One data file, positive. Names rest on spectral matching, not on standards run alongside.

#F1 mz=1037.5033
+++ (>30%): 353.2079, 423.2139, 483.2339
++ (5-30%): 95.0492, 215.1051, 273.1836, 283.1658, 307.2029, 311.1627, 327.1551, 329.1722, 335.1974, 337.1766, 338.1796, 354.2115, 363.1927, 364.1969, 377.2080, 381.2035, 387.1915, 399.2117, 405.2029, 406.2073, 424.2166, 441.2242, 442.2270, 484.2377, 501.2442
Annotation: Composition C56H77O18+; not identified further. Observed at 376 s.
Peaks: 501.2442 C35H33O3+; 483.2339 C35H31O2+; 405.2029 C15H33O12+; 399.2117 C31H27+; 387.1915 C15H31O11+; 381.2035 C24H29O4+; 311.1627 C20H23O3+; 273.1836 C18H25O2+; 215.1051 C14H15O2+; 95.0492 C6H7O+

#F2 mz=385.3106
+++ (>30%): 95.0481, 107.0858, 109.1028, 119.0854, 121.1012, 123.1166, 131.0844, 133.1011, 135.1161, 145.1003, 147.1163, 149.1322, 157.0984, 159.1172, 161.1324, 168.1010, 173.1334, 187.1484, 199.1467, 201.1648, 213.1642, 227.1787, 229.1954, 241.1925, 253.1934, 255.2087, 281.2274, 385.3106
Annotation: Ion formula probably C26H41O2+. Observed at 413 s.
Peaks: 385.3106 C26H41O2+ precursor; 281.2274 C21H29+; 253.1934 C19H25+; 229.1954 C17H25+; 227.1787 C17H23+; 213.1642 C16H21+; 201.1648 C15H21+; 199.1467 C15H19+; 187.1484 C14H19+; 173.1334 C13H17+; 161.1324 C12H17+; 159.1172 C12H15+; 149.1322 C11H17+; 147.1163 C11H15+; 145.1003 C11H13+; 135.1161 C10H15+; 133.1011 C10H13+; 131.0844 C10H11+; 123.1166 C9H15+; 121.1012 C9H13+; 119.0854 C9H11+; 109.1028 C8H13+; 107.0858 C8H11+; 95.0481 C6H7O+

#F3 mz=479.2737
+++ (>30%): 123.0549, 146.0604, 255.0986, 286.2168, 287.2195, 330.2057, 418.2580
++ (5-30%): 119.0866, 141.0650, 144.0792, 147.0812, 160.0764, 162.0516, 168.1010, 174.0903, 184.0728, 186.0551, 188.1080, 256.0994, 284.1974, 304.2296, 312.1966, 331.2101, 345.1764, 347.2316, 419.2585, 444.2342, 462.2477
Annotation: Composition C25H39N2O7+; not identified further. Observed at 402 s.
Peaks: 462.2477 C25H36NO7+ (loss of NH3); 418.2580 C24H36NO5+ (loss of CH3NO2); 330.2057 C20H28NO3+; 312.1966 C20H26NO2+; 304.2296 C19H30NO2+; 286.2168 C19H28NO+; 255.0986 C11H15N2O5+; 188.1080 C12H14NO+; 186.0551 C11H8NO2+; 174.0903 C11H12NO+; 168.1010 C9H14NO2+; 160.0764 C10H10NO+; 147.0812 C10H11O+; 146.0604 C9H8NO+; 141.0650 C6H9N2O2+; 123.0549 C6H7N2O+; 119.0866 C9H11+

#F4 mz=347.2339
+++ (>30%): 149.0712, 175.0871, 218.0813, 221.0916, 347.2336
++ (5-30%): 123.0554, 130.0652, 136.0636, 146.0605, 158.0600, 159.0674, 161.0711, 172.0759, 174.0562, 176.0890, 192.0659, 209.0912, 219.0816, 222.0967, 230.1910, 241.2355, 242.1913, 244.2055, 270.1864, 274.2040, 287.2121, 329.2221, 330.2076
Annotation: Ion C20H31N2O3+, likely [M+H]+ of C20H30N2O3; structure open. Observed at 424 s.
Peaks: 347.2336 C20H31N2O3+ precursor; 330.2076 C20H28NO3+ (loss of NH3); 329.2221 C20H29N2O2+ (loss of H2O); 287.2121 C18H27N2O+ (loss of C2H4O2); 270.1864 C18H24NO+ (loss of C2H7NO2); 244.2055 C17H26N+; 242.1913 C17H24N+; 230.1910 C16H24N+; 221.0916 C11H13N2O3+; 218.0813 C12H12NO3+; 209.0912 C10H13N2O3+; 192.0659 C10H10NO3+; 175.0871 C10H11N2O+; 174.0562 C10H8NO2+; 172.0759 C11H10NO+; 161.0711 C9H9N2O+; 158.0600 C10H8NO+; 149.0712 C8H9N2O+; 146.0605 C9H8NO+; 130.0652 C9H8N+; 123.0554 C6H7N2O+

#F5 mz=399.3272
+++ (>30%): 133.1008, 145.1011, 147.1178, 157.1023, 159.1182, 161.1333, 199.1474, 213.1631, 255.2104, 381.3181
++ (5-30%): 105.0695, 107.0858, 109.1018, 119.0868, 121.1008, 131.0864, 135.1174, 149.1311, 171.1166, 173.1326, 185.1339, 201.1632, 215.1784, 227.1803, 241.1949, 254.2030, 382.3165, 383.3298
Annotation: Composition C27H43O2+; not identified further. Likely class: Steroids and steroid derivatives. Observed at 437 s.
Peaks: 381.3181 C27H41O+ (loss of H2O); 255.2104 C19H27+; 241.1949 C18H25+; 227.1803 C17H23+; 215.1784 C16H23+; 213.1631 C16H21+; 201.1632 C15H21+; 199.1474 C15H19+; 185.1339 C14H17+; 173.1326 C13H17+; 171.1166 C13H15+; 161.1333 C12H17+; 159.1182 C12H15+; 157.1023 C12H13+; 147.1178 C11H15+; 145.1011 C11H13+; 135.1174 C10H15+; 133.1008 C10H13+; 131.0864 C10H11+; 121.1008 C9H13+; 119.0868 C9H11+; 109.1018 C8H13+; 107.0858 C8H11+; 105.0695 C8H9+

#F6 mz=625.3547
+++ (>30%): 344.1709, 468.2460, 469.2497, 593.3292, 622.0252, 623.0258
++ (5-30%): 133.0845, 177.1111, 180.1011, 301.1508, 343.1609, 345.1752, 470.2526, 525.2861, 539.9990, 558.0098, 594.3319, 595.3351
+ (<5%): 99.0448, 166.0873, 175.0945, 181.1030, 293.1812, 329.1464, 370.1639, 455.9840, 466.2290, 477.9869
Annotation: Ion C34H49N4O7+, likely [M+H]+ of C34H48N4O7; structure open. Observed at 328 s.
Peaks: 468.2460 C26H34N3O5+; 466.2290 C27H32NO6+; 344.1709 C16H26NO7+; 343.1609 C14H23N4O6+; 329.1464 C13H21N4O6+; 301.1508 C12H21N4O5+; 293.1812 C11H25N4O5+; 166.0873 C9H12NO2+; 99.0448 C5H7O2+

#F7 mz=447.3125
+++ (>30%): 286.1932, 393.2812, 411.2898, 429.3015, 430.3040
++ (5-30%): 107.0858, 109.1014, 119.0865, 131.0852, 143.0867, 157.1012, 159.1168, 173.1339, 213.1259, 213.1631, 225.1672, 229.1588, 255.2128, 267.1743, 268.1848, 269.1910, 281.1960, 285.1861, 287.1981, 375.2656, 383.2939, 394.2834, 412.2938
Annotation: Composition C27H43O5+; not identified further. Observed at 459 s.
Peaks: 429.3015 C27H41O4+ (loss of H2O); 411.2898 C27H39O3+ (loss of 2 H2O); 393.2812 C27H37O2+ (loss of 3 H2O); 383.2939 C26H39O2+ (loss of CH2O2 + H2O); 375.2656 C27H35O+ (loss of H8O4); 285.1861 C19H25O2+; 269.1910 C19H25O+; 255.2128 C19H27+; 229.1588 C16H21O+; 225.1672 C17H21+; 213.1631 C16H21+; 213.1259 C15H17O+; 173.1339 C13H17+; 159.1168 C12H15+; 157.1012 C12H13+; 143.0867 C11H11+; 131.0852 C10H11+; 119.0865 C9H11+; 109.1014 C8H13+; 107.0858 C8H11+

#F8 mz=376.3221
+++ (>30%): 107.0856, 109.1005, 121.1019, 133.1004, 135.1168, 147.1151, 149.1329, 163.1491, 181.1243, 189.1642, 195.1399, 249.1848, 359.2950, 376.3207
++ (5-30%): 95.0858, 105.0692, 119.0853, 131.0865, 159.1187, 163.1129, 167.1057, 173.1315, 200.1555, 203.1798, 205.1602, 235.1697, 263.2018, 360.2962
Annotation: Composition C24H42NO2+; not identified further. Observed at 433 s.
Peaks: 376.3207 C24H42NO2+ precursor; 359.2950 C24H39O2+ (loss of NH3); 263.2018 C17H27O2+; 249.1848 C16H25O2+; 235.1697 C15H23O2+; 205.1602 C14H21O+; 203.1798 C15H23+; 195.1399 C12H19O2+; 189.1642 C14H21+; 181.1243 C11H17O2+; 173.1315 C13H17+; 167.1057 C10H15O2+; 163.1491 C12H19+; 163.1129 C11H15O+; 159.1187 C12H15+; 149.1329 C11H17+; 135.1168 C10H15+; 133.1004 C10H13+; 131.0865 C10H11+; 121.1019 C9H13+; 119.0853 C9H11+; 109.1005 C8H13+; 107.0856 C8H11+; 105.0692 C8H9+; 95.0858 C7H11+

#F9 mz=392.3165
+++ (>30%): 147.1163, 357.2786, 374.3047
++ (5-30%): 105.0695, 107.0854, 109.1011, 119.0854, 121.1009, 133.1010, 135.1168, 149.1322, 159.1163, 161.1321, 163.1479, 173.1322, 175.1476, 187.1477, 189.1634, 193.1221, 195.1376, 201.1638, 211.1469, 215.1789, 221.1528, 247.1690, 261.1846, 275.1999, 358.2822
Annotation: Composition C24H42NO3+; not identified further. Observed at 391 s.
Peaks: 374.3047 C24H40NO2+ (loss of H2O); 357.2786 C24H37O2+ (loss of H2O + NH3); 275.1999 C18H27O2+; 261.1846 C17H25O2+; 247.1690 C16H23O2+; 221.1528 C14H21O2+; 215.1789 C16H23+; 211.1469 C16H19+; 201.1638 C15H21+; 195.1376 C12H19O2+; 193.1221 C12H17O2+; 189.1634 C14H21+; 187.1477 C14H19+; 175.1476 C13H19+; 173.1322 C13H17+; 163.1479 C12H19+; 161.1321 C12H17+; 159.1163 C12H15+; 149.1322 C11H17+; 147.1163 C11H15+; 135.1168 C10H15+; 133.1010 C10H13+; 121.1009 C9H13+; 119.0854 C9H11+; 109.1011 C8H13+; 107.0854 C8H11+; 105.0695 C8H9+

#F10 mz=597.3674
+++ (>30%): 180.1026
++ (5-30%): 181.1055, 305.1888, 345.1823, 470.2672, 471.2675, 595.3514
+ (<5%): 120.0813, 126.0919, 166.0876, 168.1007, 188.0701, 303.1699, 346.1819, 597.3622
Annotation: Ion C33H49N4O6+, likely [M+H]+ of C33H48N4O6; structure open. Observed at 456 s.
Chance of each structure for C33H48N4O6 [M+H]+: Stercobilinogen, CCC1C(=O)NC(Cc2[nH]c(Cc3[nH]c(CC4NC(=O)C(C)C4CC)c(C)c3CCC(=O)O)c(CCC(=O)O)c2C)C1C 63%; something else 37%
Peaks: 597.3622 C33H49N4O6+ precursor; 180.1026 C10H14NO2+

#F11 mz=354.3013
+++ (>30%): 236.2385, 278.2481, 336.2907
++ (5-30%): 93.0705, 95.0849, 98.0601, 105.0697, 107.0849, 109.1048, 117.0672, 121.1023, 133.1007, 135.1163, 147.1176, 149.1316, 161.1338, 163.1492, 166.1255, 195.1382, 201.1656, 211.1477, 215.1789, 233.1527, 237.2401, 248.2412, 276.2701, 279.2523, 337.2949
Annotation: Composition C21H40NO3+; not identified further. Observed at 441 s.
Peaks: 336.2907 C21H38NO2+ (loss of H2O); 278.2481 C18H32NO+ (loss of C3H8O2); 276.2701 C19H34N+ (loss of C2H6O3); 248.2412 C17H30N+; 236.2385 C16H30N+; 195.1382 C12H19O2+; 163.1492 C12H19+; 161.1338 C12H17+; 149.1316 C11H17+; 147.1176 C11H15+; 135.1163 C10H15+; 133.1007 C10H13+; 121.1023 C9H13+; 107.0849 C8H11+; 105.0697 C8H9+; 98.0601 C5H8NO+; 95.0849 C7H11+; 93.0705 C7H9+

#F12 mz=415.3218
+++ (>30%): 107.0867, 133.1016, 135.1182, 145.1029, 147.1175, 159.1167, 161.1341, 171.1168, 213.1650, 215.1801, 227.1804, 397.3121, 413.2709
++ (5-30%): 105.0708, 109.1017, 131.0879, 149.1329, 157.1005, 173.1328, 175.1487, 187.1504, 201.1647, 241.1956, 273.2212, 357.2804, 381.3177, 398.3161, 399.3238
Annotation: Composition C27H43O3+; not identified further. Likely class: Steroids and steroid derivatives. Observed at 441 s.
Peaks: 397.3121 C27H41O2+ (loss of H2O); 357.2804 C24H37O2+ (loss of C3H6O); 273.2212 C19H29O+; 241.1956 C18H25+; 227.1804 C17H23+; 215.1801 C16H23+; 213.1650 C16H21+; 201.1647 C15H21+; 187.1504 C14H19+; 175.1487 C13H19+; 173.1328 C13H17+; 171.1168 C13H15+; 161.1341 C12H17+; 159.1167 C12H15+; 157.1005 C12H13+; 149.1329 C11H17+; 147.1175 C11H15+; 145.1029 C11H13+; 135.1182 C10H15+; 133.1016 C10H13+; 131.0879 C10H11+; 109.1017 C8H13+; 107.0867 C8H11+; 105.0708 C8H9+

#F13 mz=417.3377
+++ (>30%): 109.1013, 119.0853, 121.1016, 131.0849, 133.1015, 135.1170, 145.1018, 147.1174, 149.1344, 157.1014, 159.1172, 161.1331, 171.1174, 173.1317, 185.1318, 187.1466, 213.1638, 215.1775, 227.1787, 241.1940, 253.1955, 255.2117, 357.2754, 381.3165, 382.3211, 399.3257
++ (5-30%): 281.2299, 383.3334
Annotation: Ion C27H45O3+, likely [M+H-2H2O]+ of C27H48O5; structure open. Observed at 435 s.
Chance of each structure for C27H48O5 [M+H-2H2O]+: CC(CO)CC(O)CC(C)C1CCC2C3C(O)CC4CC(O)CCC4(C)C3CC(O)C12C 6%; Latimerol, CC(CCCC(CO)CO)C1CCC2C3C(O)CC4CC(O)CCC4(C)C3CC(O)C12C 5%; 5beta-Bufol, CC(CCCC(C)(O)CO)C1CCC2C3C(O)CC4CC(O)CCC4(C)C3CC(O)C12C 4%; something else 85%
Peaks: 399.3257 C27H43O2+ (loss of H2O); 381.3165 C27H41O+ (loss of 2 H2O); 255.2117 C19H27+; 241.1940 C18H25+; 227.1787 C17H23+; 213.1638 C16H21+; 185.1318 C14H17+; 173.1317 C13H17+; 171.1174 C13H15+; 161.1331 C12H17+; 159.1172 C12H15+; 157.1014 C12H13+; 149.1344 C11H17+; 147.1174 C11H15+; 145.1018 C11H13+; 135.1170 C10H15+; 133.1015 C10H13+; 131.0849 C10H11+; 121.1016 C9H13+; 119.0853 C9H11+; 109.1013 C8H13+

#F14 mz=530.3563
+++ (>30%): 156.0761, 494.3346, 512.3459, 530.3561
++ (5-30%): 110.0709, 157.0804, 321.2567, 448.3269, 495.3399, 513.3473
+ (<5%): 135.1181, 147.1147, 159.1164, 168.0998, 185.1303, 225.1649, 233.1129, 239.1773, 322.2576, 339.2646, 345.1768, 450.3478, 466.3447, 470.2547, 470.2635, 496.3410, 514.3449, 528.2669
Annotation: Neutral formula C30H47N3O5 ([M+H]+); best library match His-DCA, SMILES CC(CCC(=O)NC(Cc1c[nH]cn1)C(=O)O)C1CCC2C3CCC4CC(O)CCC4(C)C3CC(O)C12C. The isomer His-CDCA (CC(CCC(=O)NC(Cc1c[nH]cn1)C(=O)O)C1CCC2C3C(O)CC4CC(O)CCC4(C)C3CCC12C) fits about as well. Observed at 379 s.
Peaks: 530.3561 C30H48N3O5+ precursor; 512.3459 C30H46N3O4+ (loss of H2O); 494.3346 C30H44N3O3+ (loss of 2 H2O); 466.3447 C29H44N3O2+ (loss of CH2O2 + H2O); 450.3478 C29H44N3O+ (loss of CH4O4); 239.1773 C13H23N2O2+; 225.1649 C17H21+; 159.1164 C12H15+; 156.0761 C6H10N3O2+; 147.1147 C6H15N2O2+; 135.1181 C10H15+; 110.0709 C5H8N3+

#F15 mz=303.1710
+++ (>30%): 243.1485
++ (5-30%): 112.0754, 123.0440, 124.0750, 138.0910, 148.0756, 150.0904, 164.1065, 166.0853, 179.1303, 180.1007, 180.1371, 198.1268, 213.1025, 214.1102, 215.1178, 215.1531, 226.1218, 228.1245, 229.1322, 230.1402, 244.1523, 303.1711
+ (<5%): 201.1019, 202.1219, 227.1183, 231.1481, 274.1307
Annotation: Ion formula probably C17H23N2O3+. Observed at 385 s.
Peaks: 303.1711 C17H23N2O3+ precursor; 243.1485 C15H19N2O+ (loss of C2H4O2); 231.1481 C14H19N2O+ (loss of C3H4O2); 229.1322 C14H17N2O+ (loss of C3H6O2); 227.1183 C14H15N2O+ (loss of C3H8O2); 226.1218 C15H16NO+ (loss of C2H7NO2); 215.1178 C13H15N2O+ (loss of C4H8O2); 213.1025 C13H13N2O+ (loss of C4H10O2); 202.1219 C13H16NO+; 201.1019 C12H13N2O+; 198.1268 C14H16N+; 180.1371 C11H18NO+; 180.1007 C10H14NO2+; 166.0853 C9H12NO2+; 164.1065 C10H14NO+; 150.0904 C9H12NO+; 148.0756 C9H10NO+; 138.0910 C8H12NO+; 124.0750 C7H10NO+; 123.0440 C7H7O2+; 112.0754 C6H10NO+

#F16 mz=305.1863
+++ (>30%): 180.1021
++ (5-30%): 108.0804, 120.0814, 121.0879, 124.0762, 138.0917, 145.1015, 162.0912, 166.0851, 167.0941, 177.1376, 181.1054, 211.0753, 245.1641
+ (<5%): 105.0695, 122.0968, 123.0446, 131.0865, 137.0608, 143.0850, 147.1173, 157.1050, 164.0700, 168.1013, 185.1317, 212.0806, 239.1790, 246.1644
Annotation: Composition C17H25N2O3+; not identified further. Observed at 279 s.
Peaks: 245.1641 C15H21N2O+ (loss of C2H4O2); 239.1790 C13H23N2O2+ (loss of C4H2O); 180.1021 C10H14NO2+; 177.1376 C11H17N2+; 168.1013 C9H14NO2+; 166.0851 C9H12NO2+; 162.0912 C10H12NO+; 147.1173 C11H15+; 145.1015 C11H13+; 138.0917 C8H12NO+; 124.0762 C7H10NO+; 121.0879 C5H13O3+; 120.0814 C8H10N+; 108.0804 C7H10N+; 105.0695 C8H9+

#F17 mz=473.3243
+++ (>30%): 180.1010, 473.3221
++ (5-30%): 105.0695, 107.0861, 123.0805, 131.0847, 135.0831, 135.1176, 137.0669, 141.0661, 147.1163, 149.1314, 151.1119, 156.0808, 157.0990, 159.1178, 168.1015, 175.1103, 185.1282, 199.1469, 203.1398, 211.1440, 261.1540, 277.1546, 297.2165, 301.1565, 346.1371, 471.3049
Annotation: Composition C27H46NaO5+; not identified further. This ion alone may not settle the call. Observed at 408 s.
Peaks: 473.3221 C27H46NaO5+ precursor; 203.1398 C12H20NaO+; 175.1103 C10H16NaO+; 159.1178 C12H15+; 151.1119 C10H15O+; 135.1176 C10H15+; 123.0805 C8H11O+; 107.0861 C8H11+

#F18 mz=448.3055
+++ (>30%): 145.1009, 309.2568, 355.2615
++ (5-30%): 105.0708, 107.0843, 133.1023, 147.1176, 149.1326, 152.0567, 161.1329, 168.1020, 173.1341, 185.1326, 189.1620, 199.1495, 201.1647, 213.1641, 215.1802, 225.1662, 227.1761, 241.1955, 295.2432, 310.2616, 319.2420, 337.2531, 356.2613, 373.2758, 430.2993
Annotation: Ion C26H42NO5+, likely [M+H]+ of C26H41NO5; structure open. Likely class: Steroids and steroid derivatives. Observed at 412 s.
Chance of each structure for C26H41NO5 [M+H]+: CC(CCC(=O)NCC(=O)O)C1CCC2C3CCC4CC(O)CCC4(C)C3CC(=O)C12C (in silico) 12%; something else 88%
Peaks: 430.2993 C26H40NO4+ (loss of H2O); 373.2758 C24H37O3+ (loss of C2H5NO2); 356.2613 C23H34NO2+ (loss of C3H8O3); 355.2615 C24H35O2+ (loss of C2H7NO3); 337.2531 C24H33O+; 319.2420 C24H31+; 309.2568 C23H33+; 295.2432 C22H31+; 241.1955 C18H25+; 225.1662 C17H21+; 215.1802 C16H23+; 213.1641 C16H21+; 201.1647 C15H21+; 199.1495 C15H19+; 185.1326 C14H17+; 173.1341 C13H17+; 168.1020 C9H14NO2+; 161.1329 C12H17+; 152.0567 C4H10NO5+; 149.1326 C11H17+; 147.1176 C11H15+; 145.1009 C11H13+; 133.1023 C10H13+; 107.0843 C8H11+; 105.0708 C8H9+

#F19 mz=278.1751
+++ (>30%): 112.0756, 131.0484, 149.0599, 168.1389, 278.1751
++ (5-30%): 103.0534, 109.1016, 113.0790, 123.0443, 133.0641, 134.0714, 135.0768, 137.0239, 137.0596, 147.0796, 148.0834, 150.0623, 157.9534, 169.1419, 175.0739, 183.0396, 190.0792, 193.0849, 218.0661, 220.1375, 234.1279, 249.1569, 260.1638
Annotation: Ion C16H24NO3+, likely [M+H]+ of C16H23NO3; structure open. Observed at 337 s.
Chance of each structure for C16H23NO3 [M+H]+: O=C(CCCCc1ccc(O)c(O)c1)N1CCCCC1 44%; something else 56%
Peaks: 278.1751 C16H24NO3+ precursor; 260.1638 C16H22NO2+ (loss of H2O); 193.0849 C11H13O3+ (loss of C5H11N); 168.1389 C10H18NO+; 149.0599 C9H9O2+; 147.0796 C10H11O+; 137.0596 C8H9O2+; 137.0239 C7H5O3+; 133.0641 C9H9O+; 131.0484 C9H7O+; 123.0443 C7H7O2+; 112.0756 C6H10NO+; 109.1016 C8H13+; 103.0534 C8H7+

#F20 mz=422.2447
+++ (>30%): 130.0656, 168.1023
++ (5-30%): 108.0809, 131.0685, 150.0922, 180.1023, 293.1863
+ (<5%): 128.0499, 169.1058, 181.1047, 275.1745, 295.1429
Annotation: Ion C25H32N3O3+, likely [M+H]+ of C25H31N3O3; structure open. Observed at 420 s.
Peaks: 293.1863 C16H25N2O3+; 275.1745 C16H23N2O2+; 180.1023 C10H14NO2+; 168.1023 C9H14NO2+; 150.0922 C9H12NO+; 130.0656 C9H8N+; 108.0809 C7H10N+

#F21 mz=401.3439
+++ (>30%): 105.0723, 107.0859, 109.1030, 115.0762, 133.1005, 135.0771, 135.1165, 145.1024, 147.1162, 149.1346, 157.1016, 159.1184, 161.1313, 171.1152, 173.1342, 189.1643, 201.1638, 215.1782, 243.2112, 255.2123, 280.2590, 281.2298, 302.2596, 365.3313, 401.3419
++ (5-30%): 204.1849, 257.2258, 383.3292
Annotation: Composition C27H45O2+; not identified further. Likely class: Steroids and steroid derivatives. Observed at 446 s.
Chance of each structure for C27H44O2 [M+H]+: cholesta-5,24Z-dien-3beta,27-diol, CC(=CCCC(C)C1CCC2C3CC=C4CC(O)CCC4(C)C3CCC12C)CO 4%; 25-epoxycholesterol, CC(CCC1OC1(C)C)C1CCC2C3CC=C4CC(O)CCC4(C)C3CCC12C 4%; 24-oxocholesterol (LMST01010133), CC(C)C(=O)CCC(C)C1CCC2C3CC=C4CC(O)CCC4(C)C3CCC12C 4%; something else 88%
Peaks: 401.3419 C27H45O2+ precursor; 383.3292 C27H43O+ (loss of H2O); 257.2258 C19H29+; 255.2123 C19H27+; 243.2112 C18H27+; 215.1782 C16H23+; 201.1638 C15H21+; 189.1643 C14H21+; 173.1342 C13H17+; 159.1184 C12H15+; 157.1016 C12H13+; 149.1346 C11H17+; 147.1162 C11H15+; 145.1024 C11H13+; 135.1165 C10H15+; 133.1005 C10H13+; 115.0762 C6H11O2+; 109.1030 C8H13+; 107.0859 C8H11+

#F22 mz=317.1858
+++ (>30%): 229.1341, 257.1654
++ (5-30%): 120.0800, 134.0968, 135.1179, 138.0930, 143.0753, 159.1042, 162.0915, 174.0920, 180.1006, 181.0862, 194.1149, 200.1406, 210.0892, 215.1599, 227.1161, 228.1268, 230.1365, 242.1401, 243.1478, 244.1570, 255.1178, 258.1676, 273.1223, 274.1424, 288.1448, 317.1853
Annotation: Ion C18H25N2O3+, likely [M+H]+ of C18H24N2O3; structure open. Observed at 407 s.
Peaks: 317.1853 C18H25N2O3+ precursor; 274.1424 C16H20NO3+ (loss of C2H5N); 273.1223 C15H17N2O3+ (loss of C3H8); 257.1654 C16H21N2O+ (loss of C2H4O2); 243.1478 C15H19N2O+ (loss of C3H6O2); 229.1341 C14H17N2O+ (loss of C4H8O2); 181.0862 C10H13O3+; 180.1006 C10H14NO2+; 174.0920 C11H12NO+; 162.0915 C10H12NO+; 138.0930 C8H12NO+; 135.1179 C10H15+; 134.0968 C9H12N+; 120.0800 C8H10N+

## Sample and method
Organisms in the study include: Homo sapiens, Rattus norvegicus
Mass spectrometer: maXis
Preparation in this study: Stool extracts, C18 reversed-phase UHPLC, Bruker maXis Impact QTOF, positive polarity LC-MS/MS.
Material: stool
Method: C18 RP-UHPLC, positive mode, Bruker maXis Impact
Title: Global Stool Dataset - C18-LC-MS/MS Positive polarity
